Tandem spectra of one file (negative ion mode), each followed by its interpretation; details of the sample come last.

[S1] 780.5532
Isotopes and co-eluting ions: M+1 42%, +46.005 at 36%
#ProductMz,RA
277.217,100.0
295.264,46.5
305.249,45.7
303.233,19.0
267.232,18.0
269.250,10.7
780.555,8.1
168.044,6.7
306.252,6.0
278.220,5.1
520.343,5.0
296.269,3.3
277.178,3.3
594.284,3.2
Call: C44H79NO8P-; most likely C44H80NO8P as [M-H]-. No structure assigned. Class: Glycerophospholipids. tR 703 s. CE 30.
Annotated peaks: 780.555: precursor; 305.249: C20H33O2-; 303.233: C20H31O2-; 295.264: C19H35O2-; 277.217: C18H29O2-; 267.232: C17H31O2-; 168.044: C4H11NO4P-

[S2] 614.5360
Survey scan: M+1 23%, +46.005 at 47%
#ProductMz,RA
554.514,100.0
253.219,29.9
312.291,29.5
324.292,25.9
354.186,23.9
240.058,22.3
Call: [M+CH3COO]- of Cer 34:0;O3, C34H69NO4. tR 709 s. CE 30.
Annotated peaks: 554.514: C34H68NO4- loss of C2H4O2; 312.291: C19H38NO2-

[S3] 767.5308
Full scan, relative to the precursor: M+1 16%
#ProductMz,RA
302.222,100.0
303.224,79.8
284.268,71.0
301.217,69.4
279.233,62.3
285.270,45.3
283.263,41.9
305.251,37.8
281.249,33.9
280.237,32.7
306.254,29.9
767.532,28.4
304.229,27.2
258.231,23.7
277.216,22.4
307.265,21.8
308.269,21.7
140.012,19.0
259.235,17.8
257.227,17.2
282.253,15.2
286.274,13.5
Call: Not annotated. tR 754 s. CE 30.

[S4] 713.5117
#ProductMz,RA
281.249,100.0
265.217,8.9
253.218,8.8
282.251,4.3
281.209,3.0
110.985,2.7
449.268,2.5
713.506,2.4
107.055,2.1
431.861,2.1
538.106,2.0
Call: C40H74O8P-; most likely C40H75O8P as [M-H]-. No structure assigned. Class: Glycerophospholipids. tR 706 s. CE 30.
Possible structures for C40H75O8P [M-H]- (probability): 0.14 CCCCCCCCC=CCCCCCCCC(=O)OCC(COP(=O)(O)OC)OC(=O)CCCCCCCC=CCCCCCCCC; 0.03 CCCCCCCC=CCCCCCCCC(=O)OC(COC(=O)CCCCCCCC=CCCCCCCCC)COP(=O)(O)OCC (in silico); 0.83 something else
Annotated peaks: 713.506: precursor; 281.249: C18H33O2-; 265.217: C17H29O2-

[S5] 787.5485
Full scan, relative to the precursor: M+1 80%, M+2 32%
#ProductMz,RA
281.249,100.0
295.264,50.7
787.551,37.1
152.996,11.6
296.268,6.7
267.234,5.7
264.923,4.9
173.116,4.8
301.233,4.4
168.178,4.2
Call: PG 18:1_19:1, C43H81O10P, [M-H]-; phosphatidylglycerol (or its isomer BMP) by its class-specific fragments. Chain lengths come from the fragments; sn-positions and double-bond positions are open. tR 748 s. CE 30.
Annotated peaks: 787.551: precursor; 295.264: C19H35O2-; 281.249: C18H33O2-; 152.996: C3H6O5P-

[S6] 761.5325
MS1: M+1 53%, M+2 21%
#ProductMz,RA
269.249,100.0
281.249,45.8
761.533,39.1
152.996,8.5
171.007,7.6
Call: C41H78O10P-; most likely C41H79O10P as [M-H]-. No structure assigned. Class: Glycerophospholipids. tR 718 s. CE 30.
Annotated peaks: 761.533: precursor; 281.249: C18H33O2-; 269.249: C17H33O2-; 171.007: C3H8O6P-; 152.996: C3H6O5P-

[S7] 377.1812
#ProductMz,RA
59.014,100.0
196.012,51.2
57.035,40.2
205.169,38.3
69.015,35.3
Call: The ion is C17H29O9-. tR 752 s. CE 30.
Annotated peaks: 59.014: C2H3O2-; 57.035: C3H5O-

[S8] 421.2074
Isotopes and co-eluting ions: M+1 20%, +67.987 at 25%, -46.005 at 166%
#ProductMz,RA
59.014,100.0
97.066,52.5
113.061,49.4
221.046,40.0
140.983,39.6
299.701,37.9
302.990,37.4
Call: Ion formula probably C19H33O10-. tR 727 s. CE 30.
Annotated peaks: 221.046: C11H9O5-; 113.061: C6H9O2-; 97.066: C6H9O-; 59.014: C2H3O2-

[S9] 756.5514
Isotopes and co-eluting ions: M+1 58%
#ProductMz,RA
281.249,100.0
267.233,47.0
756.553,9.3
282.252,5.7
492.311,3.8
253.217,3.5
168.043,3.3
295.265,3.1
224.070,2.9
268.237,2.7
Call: The ion is C42H79NO8P-. Class: Glycerophospholipids. tR 747 s. CE 30.
Annotated peaks: 756.553: precursor; 281.249: C18H33O2-; 267.233: C17H31O2-

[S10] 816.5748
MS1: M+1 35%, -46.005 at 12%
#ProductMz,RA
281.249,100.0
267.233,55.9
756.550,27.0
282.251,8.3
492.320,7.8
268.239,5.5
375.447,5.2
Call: The ion is C44H83NO10P-. Class: Glycerophospholipids. tR 742 s. CE 30.
Annotated peaks: 281.249: C18H33O2-; 267.233: C17H31O2-

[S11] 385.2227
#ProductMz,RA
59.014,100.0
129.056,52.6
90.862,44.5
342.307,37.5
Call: The ion is C20H33O7-. tR 758 s. CE 30.
Annotated peaks: 129.056: C6H9O3-; 59.014: C2H3O2-

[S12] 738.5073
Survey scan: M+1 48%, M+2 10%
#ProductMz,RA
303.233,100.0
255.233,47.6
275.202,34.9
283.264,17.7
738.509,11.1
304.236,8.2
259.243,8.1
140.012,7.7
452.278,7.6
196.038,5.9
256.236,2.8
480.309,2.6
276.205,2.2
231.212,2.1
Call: phosphatidylethanolamine; PE 36:4; C41H74NO8P; [M-H]-. Sum composition; the individual chains are not resolved. tR 702 s. CE 30.
Annotated peaks: 738.509: precursor; 452.278: C21H43NO7P-; 303.233: C20H31O2-; 283.264: C18H35O2-; 275.202: C18H27O2-; 259.243: C19H31-; 255.233: C16H31O2-; 196.038: C5H11NO5P-; 140.012: C2H7NO4P-

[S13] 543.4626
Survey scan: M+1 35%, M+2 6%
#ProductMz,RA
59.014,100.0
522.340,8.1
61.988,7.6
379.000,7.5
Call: The ion is C32H63O6-. tR 768 s. CE 30.
Annotated peaks: 59.014: C2H3O2-

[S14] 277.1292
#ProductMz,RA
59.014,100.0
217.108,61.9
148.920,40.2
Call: The ion is C12H21O7-. tR 732 s. CE 30.
Annotated peaks: 217.108: C10H17O5- loss of C2H4O2; 59.014: C2H3O2-

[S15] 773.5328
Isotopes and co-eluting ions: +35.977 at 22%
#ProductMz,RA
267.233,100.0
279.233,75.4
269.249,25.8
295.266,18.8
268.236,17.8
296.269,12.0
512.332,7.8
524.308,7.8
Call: C42H78O10P-; most likely C42H79O10P as [M-H]-. No structure assigned. Class: Glycerophospholipids. tR 701 s. CE 30.
Annotated peaks: 279.233: C18H31O2-; 269.249: C17H33O2-; 267.233: C17H31O2-

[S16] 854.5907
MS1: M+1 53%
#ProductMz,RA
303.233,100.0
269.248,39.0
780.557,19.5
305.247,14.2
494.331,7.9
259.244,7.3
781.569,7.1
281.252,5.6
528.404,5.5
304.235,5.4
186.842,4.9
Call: Lipid: PC 17:0_20:4 (C45H82NO8P, [M+CH3COO]-). Double-bond positions are not determined. tR 730 s. CE 30.
Annotated peaks: 780.557: C44H79NO8P- loss of C3H6O2; 528.404: C26H59NO7P-; 303.233: C20H31O2-; 269.248: C17H33O2-

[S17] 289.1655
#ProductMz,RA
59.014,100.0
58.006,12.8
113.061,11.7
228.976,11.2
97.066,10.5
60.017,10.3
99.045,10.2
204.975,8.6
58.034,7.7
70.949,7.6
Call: The ion is C14H25O6-. tR 697 s. CE 30.
Annotated peaks: 113.061: C6H9O2-; 99.045: C5H7O2-; 97.066: C6H9O-; 59.014: C2H3O2-

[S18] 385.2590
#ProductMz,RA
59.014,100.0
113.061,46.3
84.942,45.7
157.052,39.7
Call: The ion is C21H37O6-. tR 763 s. CE 30.
Annotated peaks: 113.061: C6H9O2-; 59.014: C2H3O2-

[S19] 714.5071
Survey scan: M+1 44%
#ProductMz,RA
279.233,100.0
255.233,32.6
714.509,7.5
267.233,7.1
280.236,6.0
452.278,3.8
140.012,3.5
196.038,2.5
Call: PE 16:0_18:2, C39H74NO8P, [M-H]-; phosphatidylethanolamine by its class-specific fragments. tR 719 s. CE 30.
Annotated peaks: 714.509: precursor; 279.233: C18H31O2-; 267.233: C17H31O2-; 255.233: C16H31O2-

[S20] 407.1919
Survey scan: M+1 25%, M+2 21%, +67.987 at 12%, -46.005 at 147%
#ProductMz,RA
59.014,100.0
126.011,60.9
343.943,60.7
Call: The ion is C18H31O10-. This ion alone may not settle the call. tR 735 s. CE 30.
Annotated peaks: 59.014: C2H3O2-

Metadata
Acquired on: Thermo Orbitrap ID-X Tribrid
This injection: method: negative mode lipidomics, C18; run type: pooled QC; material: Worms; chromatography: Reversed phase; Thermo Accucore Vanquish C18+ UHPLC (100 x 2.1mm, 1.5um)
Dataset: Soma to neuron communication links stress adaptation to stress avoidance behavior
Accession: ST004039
